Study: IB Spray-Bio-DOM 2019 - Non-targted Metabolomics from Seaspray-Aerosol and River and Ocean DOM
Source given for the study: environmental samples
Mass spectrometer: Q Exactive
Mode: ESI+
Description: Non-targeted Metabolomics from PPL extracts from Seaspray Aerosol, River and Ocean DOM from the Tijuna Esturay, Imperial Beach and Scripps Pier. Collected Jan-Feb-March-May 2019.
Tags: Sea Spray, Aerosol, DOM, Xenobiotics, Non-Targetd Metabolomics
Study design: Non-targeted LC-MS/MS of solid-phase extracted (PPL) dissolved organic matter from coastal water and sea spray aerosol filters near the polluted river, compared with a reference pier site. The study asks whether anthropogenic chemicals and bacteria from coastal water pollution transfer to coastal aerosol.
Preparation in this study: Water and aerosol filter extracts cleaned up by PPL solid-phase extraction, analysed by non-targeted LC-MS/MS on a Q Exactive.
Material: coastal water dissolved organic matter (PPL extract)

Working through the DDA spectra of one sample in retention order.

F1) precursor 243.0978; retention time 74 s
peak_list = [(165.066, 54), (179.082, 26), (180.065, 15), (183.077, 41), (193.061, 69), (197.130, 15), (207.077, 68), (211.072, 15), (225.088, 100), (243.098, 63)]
C10H15N2O5+; most likely C10H14N2O5 as [M+H]+. No structure assigned.
Annotated peaks: 243.098 C10H15N2O5+ (precursor); 225.088 C10H13N2O4+; 211.072 C9H11N2O4+; 207.077 C10H11N2O3+; 193.061 C9H9N2O3+; 183.077 C8H11N2O3+; 180.065 C9H10NO3+; 179.082 C9H11N2O2+; 165.066 C8H9N2O2+

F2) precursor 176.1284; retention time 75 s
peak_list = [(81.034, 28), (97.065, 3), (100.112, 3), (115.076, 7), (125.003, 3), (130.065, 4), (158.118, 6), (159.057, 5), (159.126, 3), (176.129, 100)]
C8H18NO3+; most likely C8H17NO3 as [M+H]+. No structure assigned.
Annotated peaks: 176.129 C8H18NO3+ (precursor); 158.118 C8H16NO2+; 115.076 C6H11O2+; 100.112 C6H14N+; 97.065 C6H9O+; 81.034 C5H5O+

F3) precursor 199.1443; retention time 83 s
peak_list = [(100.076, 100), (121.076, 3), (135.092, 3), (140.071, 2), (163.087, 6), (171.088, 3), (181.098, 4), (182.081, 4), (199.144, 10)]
The ion is C10H19N2O2+.
Annotated peaks: 199.144 C10H19N2O2+ (precursor); 100.076 C5H10NO+

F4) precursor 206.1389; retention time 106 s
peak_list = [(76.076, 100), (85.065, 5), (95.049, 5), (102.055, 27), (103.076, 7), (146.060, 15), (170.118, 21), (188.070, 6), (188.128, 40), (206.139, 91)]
Level 3: C9H19NO4 | [M+H]+ | Dexpanthenol or isomer | CC(C)(CO)C(O)C(=O)NCCCO.
Annotated peaks: 206.139 C9H20NO4+ (precursor); 188.128 C9H18NO3+; 170.118 C9H16NO2+; 103.076 C5H11O2+; 102.055 C4H8NO2+; 95.049 C6H7O+; 85.065 C5H9O+; 76.076 C3H10NO+

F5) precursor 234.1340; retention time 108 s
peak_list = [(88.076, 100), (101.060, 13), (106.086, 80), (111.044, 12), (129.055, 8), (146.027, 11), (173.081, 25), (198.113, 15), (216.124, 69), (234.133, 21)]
C10H20NO5+; most likely C10H19NO5 as [M+H]+. No structure assigned.
Chance of each structure for C10H19NO5 [M+H]+: O=C(O)CCCCC(=O)OCCNCCO (in silico), p=0.08; 6-[bis(2-hydroxyethyl)amino]-6-oxohexanoic acid, O=C(O)CCCCC(=O)N(CCO)CCO (in silico), p=0.04; something else, p=0.88
Annotated peaks: 234.133 C10H20NO5+ (precursor); 216.124 C10H18NO4+; 198.113 C10H16NO3+; 173.081 C8H13O4+; 129.055 C6H9O3+; 111.044 C6H7O2+; 106.086 C4H12NO2+; 101.060 C5H9O2+; 88.076 C4H10NO+

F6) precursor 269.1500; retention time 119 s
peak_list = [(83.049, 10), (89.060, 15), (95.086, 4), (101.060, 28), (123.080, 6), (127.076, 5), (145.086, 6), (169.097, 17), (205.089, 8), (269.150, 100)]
Best ion formula, uncertain: C13H21N2O4+.
Annotated peaks: 269.150 C13H21N2O4+ (precursor); 169.097 C8H13N2O2+; 145.086 C7H13O3+; 127.076 C7H11O2+; 123.080 C8H11O+; 101.060 C5H9O2+; 95.086 C7H11+; 89.060 C4H9O2+; 83.049 C5H7O+

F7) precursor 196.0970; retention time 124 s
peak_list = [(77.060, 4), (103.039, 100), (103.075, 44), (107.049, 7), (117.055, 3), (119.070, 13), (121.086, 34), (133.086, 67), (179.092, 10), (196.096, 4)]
The ion is C10H14NO3+.
Annotated peaks: 196.096 C10H14NO3+ (precursor); 119.070 C5H11O3+; 107.049 C7H7O+; 103.075 C5H11O2+; 103.039 C4H7O3+

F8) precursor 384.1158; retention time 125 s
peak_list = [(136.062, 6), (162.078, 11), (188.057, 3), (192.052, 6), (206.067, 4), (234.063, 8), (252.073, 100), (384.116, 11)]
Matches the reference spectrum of S-N6-succinyladenosine. Formula C14H17N5O8, ion [M+H]+, structure O=C(O)CC(Nc1ncnc2c1ncn2C1OC(CO)C(O)C1O)C(=O)O.
Annotated peaks: 384.116 C14H18N5O8+ (precursor); 252.073 C9H10N5O4+; 234.063 C9H8N5O3+; 206.067 C8H8N5O2+; 192.052 C7H6N5O2+; 188.057 C8H6N5O+; 162.078 C7H8N5+; 136.062 C5H6N5+ protonated adenine
